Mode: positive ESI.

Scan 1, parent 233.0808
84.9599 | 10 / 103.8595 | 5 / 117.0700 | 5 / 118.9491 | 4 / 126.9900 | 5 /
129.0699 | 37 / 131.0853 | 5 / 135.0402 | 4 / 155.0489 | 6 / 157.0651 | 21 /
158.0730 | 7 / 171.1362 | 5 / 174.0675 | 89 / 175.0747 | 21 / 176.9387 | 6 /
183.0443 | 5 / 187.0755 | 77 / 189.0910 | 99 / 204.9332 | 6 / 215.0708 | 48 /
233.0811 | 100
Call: C13H13O4+; most likely C13H12O4 as [M+H]+. No structure assigned. RT 182 s.

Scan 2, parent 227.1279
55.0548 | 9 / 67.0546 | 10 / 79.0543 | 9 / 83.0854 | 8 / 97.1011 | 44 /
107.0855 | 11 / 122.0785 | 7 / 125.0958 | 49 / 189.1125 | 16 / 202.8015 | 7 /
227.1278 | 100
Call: The ion is C12H19O4+. RT 188 s.

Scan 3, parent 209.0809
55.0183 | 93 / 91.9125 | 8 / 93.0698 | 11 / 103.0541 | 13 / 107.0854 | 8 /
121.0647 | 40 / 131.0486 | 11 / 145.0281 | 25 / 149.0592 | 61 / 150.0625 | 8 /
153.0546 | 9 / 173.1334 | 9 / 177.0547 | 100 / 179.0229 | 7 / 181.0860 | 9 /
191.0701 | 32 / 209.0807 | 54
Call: Losses: CH4O (methanol) to 177.0547. Characteristic ions: 177.0547 feruloyl acylium. Formula C11H12O4, ion [M+H]+. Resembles Sinapaldehyde (COc1cc(C=CC=O)cc(OC)c1O) but not peak for peak; possibly an isomer. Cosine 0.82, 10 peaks. RT 191 s.

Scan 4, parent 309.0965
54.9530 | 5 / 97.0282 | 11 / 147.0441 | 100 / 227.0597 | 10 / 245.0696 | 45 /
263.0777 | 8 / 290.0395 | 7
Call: The ion is C15H17O7+. RT 194 s.

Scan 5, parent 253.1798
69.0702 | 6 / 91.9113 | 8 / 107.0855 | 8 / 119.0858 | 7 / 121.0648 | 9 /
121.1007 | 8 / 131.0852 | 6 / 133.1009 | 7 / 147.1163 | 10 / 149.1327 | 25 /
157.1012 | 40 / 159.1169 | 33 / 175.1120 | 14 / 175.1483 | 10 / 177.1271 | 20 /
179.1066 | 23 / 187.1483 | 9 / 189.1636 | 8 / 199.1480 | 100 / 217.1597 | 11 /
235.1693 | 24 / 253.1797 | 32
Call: The ion is C15H25O3+. RT 203 s.

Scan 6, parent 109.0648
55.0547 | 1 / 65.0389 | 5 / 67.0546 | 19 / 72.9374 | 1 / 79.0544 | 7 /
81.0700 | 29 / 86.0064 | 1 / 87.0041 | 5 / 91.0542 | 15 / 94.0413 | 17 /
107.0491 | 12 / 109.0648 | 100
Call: The ion is C7H9O+. RT 225 s.

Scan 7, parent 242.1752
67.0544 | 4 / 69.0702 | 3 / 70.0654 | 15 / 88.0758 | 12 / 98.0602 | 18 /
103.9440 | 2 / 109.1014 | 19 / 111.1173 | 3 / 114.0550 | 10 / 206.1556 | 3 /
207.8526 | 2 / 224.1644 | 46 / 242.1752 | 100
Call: The ion is C13H24NO3+. RT 237 s.

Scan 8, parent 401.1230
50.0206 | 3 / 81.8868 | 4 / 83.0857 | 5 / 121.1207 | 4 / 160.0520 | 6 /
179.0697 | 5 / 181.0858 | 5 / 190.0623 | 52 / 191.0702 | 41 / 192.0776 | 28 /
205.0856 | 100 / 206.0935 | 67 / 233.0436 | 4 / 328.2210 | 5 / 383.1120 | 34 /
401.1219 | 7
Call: Assigned ions: 383.1120 C21H19O7+, 205.0856 C12H13O3+, 191.0702 C11H11O3+. C21H21O8+; most likely C21H20O8 as [M+H]+. No structure assigned. Likely class: Coumarinolignans. RT 261 s.

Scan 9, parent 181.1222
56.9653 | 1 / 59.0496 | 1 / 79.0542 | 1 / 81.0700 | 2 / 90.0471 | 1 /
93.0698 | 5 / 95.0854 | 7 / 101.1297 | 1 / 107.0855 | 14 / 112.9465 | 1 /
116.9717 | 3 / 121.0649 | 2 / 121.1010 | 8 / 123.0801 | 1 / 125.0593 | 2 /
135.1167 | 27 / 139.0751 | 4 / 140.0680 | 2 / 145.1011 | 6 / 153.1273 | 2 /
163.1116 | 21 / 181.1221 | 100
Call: Neutral formula C11H16O2 ([M+H]+); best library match Dihydroactinidiolide, SMILES CC1(C)CCCC2(C)OC(=O)C=C12. Isomers are not excluded. Compound class: Organoheterocyclic compounds / Benzofurans. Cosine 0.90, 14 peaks. RT 265 s.

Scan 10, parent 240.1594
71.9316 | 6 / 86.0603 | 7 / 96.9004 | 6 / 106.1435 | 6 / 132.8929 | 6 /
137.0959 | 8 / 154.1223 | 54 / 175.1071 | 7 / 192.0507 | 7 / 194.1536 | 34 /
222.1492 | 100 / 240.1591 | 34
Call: Fragments: 222.1492 C13H20NO2+, 154.1223 C9H16NO+. The ion is C13H22NO3+. RT 271 s.

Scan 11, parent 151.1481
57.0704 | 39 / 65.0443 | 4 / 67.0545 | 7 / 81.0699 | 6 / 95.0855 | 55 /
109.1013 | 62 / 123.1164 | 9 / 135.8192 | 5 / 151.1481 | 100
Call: The ion is C11H19+. RT 287 s.

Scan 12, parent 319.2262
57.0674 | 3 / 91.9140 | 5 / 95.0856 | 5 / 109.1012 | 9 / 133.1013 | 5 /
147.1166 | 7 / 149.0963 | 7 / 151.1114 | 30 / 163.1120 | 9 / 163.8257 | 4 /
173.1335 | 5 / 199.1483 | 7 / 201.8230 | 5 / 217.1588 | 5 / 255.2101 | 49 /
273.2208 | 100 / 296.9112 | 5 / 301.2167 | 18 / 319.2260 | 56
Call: C20H31O3+; most likely C20H30O3 as [M+H]+. No structure assigned. RT 304 s.
Possible structures (probability): Isosteviol, CC12CCC3C(CCC4C(C)(C(=O)O)CCCC34C)(CC1=O)C2 as [M+H]+ 12%; Steviol, C=C1CC23CCC4C(C)(C(=O)O)CCCC4(C)C2CCC1(O)C3 as [M+H]+ 9%; C=C1CCC2C(C)(C(=O)O)CCCC2(C)C1CCC(=CCO)CO as [M+H-H2O]+ 7%; CC(C)C1=CC2(O)CCC3C(C)(C)CCCC34C(=O)OC24CC1 as [M+H]+ 5%; something else 67%

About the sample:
Organism or sample type: Mus musculus
MS platform: Q Exactive
Run details: latitude and longitude as deposited: 40.10 N, 107.25 W; material: feces; social defeat: SHC; strain: C57BL/6N; method: C18 reverse phase, positive mode, Q Exactive; time: day -1; treatment: heat-killed Mycobacterium vaccae immunization (vs vehicle); setting: chronic disruption of rhythms
Title: ONR Primary - Stool
